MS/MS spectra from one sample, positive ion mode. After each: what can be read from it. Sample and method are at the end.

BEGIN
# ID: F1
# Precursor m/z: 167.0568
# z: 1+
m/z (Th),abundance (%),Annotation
110.0348,100,C4H4N3O+
167.0556,26,C6H7N4O2+ (precursor)
124.0500,16,
55.0292,10,C2H3N2+
82.0400,7,C3H4N3+
42.0340,7,
121.0845,6,
96.0554,5,
149.0455,4,C6H5N4O+
69.0452,4,
END
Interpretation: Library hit: 1-Methylxanthine; C6H6N4O2; [M+H]+; Cn1c(=O)[nH]c2nc[nH]c2c1=O. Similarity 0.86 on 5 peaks.

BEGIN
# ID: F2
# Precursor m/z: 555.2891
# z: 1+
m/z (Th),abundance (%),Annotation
555.2879,100,C23H39N8O8+ (precursor)
296.1345,97,
409.2177,70,C18H29N6O5+
225.0977,69,C9H13N4O3+
147.0761,22,C5H11N2O3+
410.2224,11,
208.0719,10,C9H10N3O3+
297.1371,9,
381.2228,8,
260.1623,7,C12H18N7+
END
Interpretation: Likely formula C23H38N8O8 ([M+H]+, ion C23H39N8O8+). Likely class: Polypeptides. Estimated probability 0.97.
Possible structures for C23H38N8O8 [M+H]+ (probability): CCC(C)C(NC(=O)C(C)NC(=O)C(Cc1cnc[nH]1)NC(=O)C(N)CO)C(=O)NC(CCC(N)=O)C(=O)O (in silico) (0.17) | CC(C)CC(NC(=O)C(C)NC(=O)C(Cc1cnc[nH]1)NC(=O)C(N)CO)C(=O)NC(CCC(N)=O)C(=O)O (in silico) (0.03) | none of these (0.80)

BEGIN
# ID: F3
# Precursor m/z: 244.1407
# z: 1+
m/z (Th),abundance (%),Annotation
227.1141,100,C9H15N4O3+
185.0940,98,
70.0655,92,C4H8N+
115.0870,58,C5H11N2O+
209.1042,56,
60.0562,50,
138.0664,43,C6H8N3O+
114.0664,42,C4H8N3O+
112.0878,32,
60.0450,32,C2H6NO+
END
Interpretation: Composition C9H18N5O3+; not identified further. May be an in-source fragment. Estimated probability 0.97.

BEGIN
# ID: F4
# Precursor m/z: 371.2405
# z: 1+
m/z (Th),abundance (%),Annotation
371.2408,100,C16H31N6O4+ (precursor)
254.1613,25,C11H20N5O2+
215.1392,24,C10H19N2O3+
354.2138,22,C16H28N5O4+
157.1086,19,C6H13N4O+
272.1728,16,
70.0653,16,C4H8N+
312.1924,9,C15H26N3O4+
353.2308,9,
112.0873,8,C5H10N3+
END
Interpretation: Likely formula C16H30N6O4 ([M+H]+, ion C16H31N6O4+). Likely class: Carboxylic acids and derivatives. Estimated probability 0.99.
Possible structures for C16H30N6O4 [M+H]+ (probability): Arg-Pro-Val, CC(C)C(NC(=O)C1CCCN1C(=O)C(N)CCCN=C(N)N)C(=O)O (0.47) | none of these (0.53)

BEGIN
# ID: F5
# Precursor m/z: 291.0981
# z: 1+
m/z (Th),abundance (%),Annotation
160.0763,100,C10H10NO+
158.0605,70,C10H8NO+
245.0924,56,C13H13N2O3+
199.0865,44,C12H11N2O+
100.0395,36,C4H6NO2+
146.0584,29,
146.0449,23,C5H8NO4+
201.1024,20,C12H13N2O+
132.0809,18,C9H10N+
114.0553,17,C5H8NO2+
END
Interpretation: Likely formula C14H14N2O5 ([M+H]+, ion C14H15N2O5+). Likely class: Carboxylic acids and derivatives. Estimated probability 0.91.

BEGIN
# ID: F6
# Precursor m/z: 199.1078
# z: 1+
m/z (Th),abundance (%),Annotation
109.0762,100,C6H9N2+
163.0870,76,C9H11N2O+
121.0758,51,C7H9N2+
135.0922,42,C8H11N2+
140.0707,21,C7H10NO2+
133.0758,18,C8H9N2+
199.1066,17,C9H15N2O3+ (precursor)
137.0705,13,C7H9N2O+
107.0601,12,C6H7N2+
145.0762,11,C9H9N2+
END
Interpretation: Likely formula C9H14N2O3 ([M+H]+, ion C9H15N2O3+). Likely class: Diazines. Estimated probability 0.88.
Possible structures for C9H14N2O3 [M+H]+ (probability): 2-Methyl-3-(2',3',4'-trihydroxybutyl)pyrazine, Cc1nccnc1CC(O)C(O)CO (0.39) | 4-(6-methylpyrazin-2-yl)butane-1,2,3-triol, Cc1cncc(CC(O)C(O)CO)n1 (0.14) | none of these (0.47)

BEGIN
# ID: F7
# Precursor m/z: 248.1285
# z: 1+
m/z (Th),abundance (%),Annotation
230.1181,100,C14H16NO2+
184.1119,96,C13H14N+
188.1066,27,C12H14NO+
248.1274,19,C14H18NO3+ (precursor)
95.0485,16,C6H7O+
161.0604,13,C10H9O2+
170.0968,13,C12H12N+
70.0664,10,
166.1088,10,
133.0641,10,C9H9O+
END
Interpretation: Composition C14H18NO3+; not identified further. Estimated probability 0.98.

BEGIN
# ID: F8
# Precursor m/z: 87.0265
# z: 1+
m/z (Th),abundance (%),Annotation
46.9959,100,CH3S+
43.0550,63,C3H7+
44.9799,51,CHS+
58.9954,43,C2H3S+
41.0394,34,C3H5+
53.0395,19,C4H5+
70.9948,9,C3H3S+
69.9345,9,
70.9416,7,
45.0466,6,
END
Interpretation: Composition C4H7S+; not identified further. May be an in-source fragment. Estimated probability 0.97.

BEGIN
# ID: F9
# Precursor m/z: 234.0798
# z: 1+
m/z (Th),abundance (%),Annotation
84.0809,100,C5H10N+
142.0688,48,C7H12NS+
58.9955,41,C2H3S+
188.0744,35,C8H14NO2S+
86.9900,23,C3H3OS+
88.0389,21,C3H6NO2+
42.0349,20,
105.0006,18,C3H5O2S+
130.0878,16,
102.0555,15,C4H8NO2+
END
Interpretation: Likely formula C9H15NO4S ([M+H]+, ion C9H16NO4S+). Likely class: Carboxylic acids and derivatives. Estimated probability 0.96.
Possible structures for C9H15NO4S [M+H]+ (probability): CC(C)CC1(C(=O)O)NC(C(=O)O)CS1 (in silico) (0.17) | CC(C)CC1NC(C(=O)O)C(C(=O)O)S1 (in silico) (0.04) | none of these (0.79)

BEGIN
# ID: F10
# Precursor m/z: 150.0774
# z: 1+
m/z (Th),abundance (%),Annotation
150.0774,100,C6H8N5+ (precursor)
123.0664,23,C5H7N4+
94.0404,21,C4H4N3+
135.0542,13,C5H5N5+•
108.0430,12,C4H4N4+•
57.0450,11,C2H5N2+
109.0504,10,C4H5N4+
133.0505,9,C6H5N4+
119.0363,8,
148.0631,7,
END
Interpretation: Tentative: Adenine, N6-methyl (C6H7N5, [M+H]+), CNc1ncnc2[nH]cnc12, or a close isomer. (Organoheterocyclic compounds / Imidazopyrimidines).

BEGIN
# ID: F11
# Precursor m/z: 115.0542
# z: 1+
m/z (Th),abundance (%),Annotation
115.0542,100,C9H7+ (precursor)
89.0384,22,C7H5+
65.0387,12,C5H5+
63.0231,5,C5H3+
75.0222,1,
87.0228,1,
41.0391,1,
56.9424,1,
END
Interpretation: Composition C9H7+; not identified further. Estimated probability 1.00.

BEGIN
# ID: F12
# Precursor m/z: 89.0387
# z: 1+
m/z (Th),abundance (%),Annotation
63.0231,100,C5H3+
89.0385,50,C7H5+ (precursor)
62.0149,9,
71.9299,6,
61.0073,3,
END
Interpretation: Best ion formula, uncertain: C7H5+. Estimated probability 0.66.

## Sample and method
Organism or sample type: Homo sapiens
Instrument: 6545 Q-TOF LC/MS
This injection: dose: 40 uL injection
Study: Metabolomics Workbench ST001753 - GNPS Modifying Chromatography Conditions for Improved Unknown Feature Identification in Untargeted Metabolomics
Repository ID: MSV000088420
